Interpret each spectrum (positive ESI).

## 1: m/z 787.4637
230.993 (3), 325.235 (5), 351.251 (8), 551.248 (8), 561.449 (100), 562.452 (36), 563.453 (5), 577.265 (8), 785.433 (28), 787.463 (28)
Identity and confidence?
Unassigned. Retention 19.8 min.

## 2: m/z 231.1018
115.054 (8, C9H7+), 141.070 (13, C11H9+), 142.077 (4), 152.062 (6), 153.070 (8, C12H9+), 154.077 (5), 169.065 (3), 170.073 (10), 185.096 (100, C13H13O+), 186.100 (16)
Annotation?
C14H15O3+; most likely C14H14O3 as [M+H]+. No structure assigned. Likely class: Naphthalenes. Estimated probability 1.00. Retention 12.4 min.

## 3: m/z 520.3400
60.081 (5, C3H10N+), 86.097 (19, C5H12N+), 104.107 (69, C5H14NO+), 105.110 (6), 125.000 (18, C2H6O4P+), 184.073 (100, C5H15NO4P+), 502.329 (6, C26H49NO6P+), 520.340 (28, C26H51NO7P+ precursor)
Which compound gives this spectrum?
lysophosphatidylcholine; LPC 18:2; C26H50NO7P; [M+H]+. Retention 18.7 min.

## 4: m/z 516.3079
71.073 (3), 86.096 (21, C5H12N+), 104.107 (65, C5H14NO+), 105.110 (5), 125.000 (12, C2H6O4P+), 184.074 (100, C5H15NO4P+), 258.111 (4, C8H21NO6P+), 498.300 (6, C26H45NO6P+), 516.308 (18, C26H47NO7P+ precursor)
Annotation?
LPC 18:4, C26H46NO7P, [M+H]+; lysophosphatidylcholine by its class-specific fragments. Retention 15.7 min.

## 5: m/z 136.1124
77.039 (5, C6H5+), 79.054 (7, C6H7+), 106.065 (7, C7H8N+), 120.081 (22, C8H10N+), 121.088 (20, C8H11N+•), 122.084 (5), 134.096 (7), 136.112 (100, C9H14N+ precursor)
What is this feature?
Ion formula C9H14N+; adduct and structure open. Estimated probability 1.00. Retention 25.1 min.

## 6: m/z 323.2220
79.054 (44, C6H7+), 91.054 (80, C7H7+), 93.070 (36, C7H9+), 105.070 (64, C8H9+), 119.086 (34, C9H11+), 121.101 (42, C9H13+), 133.101 (71, C10H13+), 147.117 (57, C11H15+), 213.164 (83, C16H21+), 231.174 (100, C16H23O+)
Annotation?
Ion formula C19H31O4+; adduct and structure open. Estimated probability 1.00. Retention 13.6 min.

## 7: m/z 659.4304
67.054 (11, C5H7+), 91.054 (11, C7H7+), 105.070 (13, C8H9+), 109.101 (100, C8H13+), 119.086 (19, C9H11+), 135.080 (13, C9H11O+), 147.081 (13, C10H11O+), 157.101 (13, C12H13+), 199.148 (14), 213.128 (12)
Best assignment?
[M+H]+ of Fucoxanthin (C42H58O6); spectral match. CC(=O)OC1CC(C)(C)C(=C=CC(C)=CC=CC(C)=CC=CC=C(C)C=CC=C(C)C(=O)CC23OC2(C)CC(O)CC3(C)C)C(C)(O)C1. (Prenol lipids). Retention 19.0 min.

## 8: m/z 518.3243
71.073 (4), 86.096 (20, C5H12N+), 98.984 (4, H4O4P+), 104.107 (66, C5H14NO+), 105.111 (4), 125.000 (18, C2H6O4P+), 184.074 (100, C5H15NO4P+), 185.077 (6), 500.313 (6, C26H47NO6P+), 518.324 (24, C26H49NO7P+ precursor)
Best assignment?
lysophosphatidylcholine; LPC 18:3; C26H48NO7P; [M+H]+. Retention 16.9 min.

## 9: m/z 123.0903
62.929 (7), 64.927 (5), 77.039 (7, C6H5+), 79.054 (7, C6H7+), 82.065 (6, C5H8N+), 83.060 (13, C4H7N2+), 106.065 (8, C7H8N+), 107.072 (6, C7H9N+•), 121.088 (3), 123.092 (100)
Which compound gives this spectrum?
Ion formula C7H11N2+; adduct and structure open. Estimated probability 0.92. Retention 21.7 min.

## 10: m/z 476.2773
62.060 (7, C2H8NO+), 81.070 (6, C6H9+), 91.054 (5, C7H7+), 95.086 (7, C7H11+), 98.984 (6, H4O4P+), 216.064 (6, C5H15NO6P+), 261.222 (6, C18H29O+), 304.264 (12, C20H34NO+), 335.258 (100, C21H35O3+), 336.261 (24)
Best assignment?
Level 3: LPE 18:3 | C23H42NO7P | [M+H]+. Retention 15.2 min.

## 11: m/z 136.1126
79.054 (5, C6H7+), 106.065 (5, C7H8N+), 120.081 (14, C8H10N+), 121.089 (18, C8H11N+•), 122.085 (6), 134.096 (7), 136.112 (100, C9H14N+ precursor)
What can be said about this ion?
Ion formula C9H14N+; adduct and structure open. Likely class: Pyridines and derivatives. Estimated probability 1.00. Retention 25.7 min.

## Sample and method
Species: Pseudo-nitzschia multistriata
Instrument: Bruker Daltonics maXis series
Material: cell pellet endo-metabolites
Medium: artificial sea water
Project: MetaboLights MTBLS1714 - GNPS A metabolomics exploration of the sexual phase in the marine diatom Pseudo-nitzschia multistriata
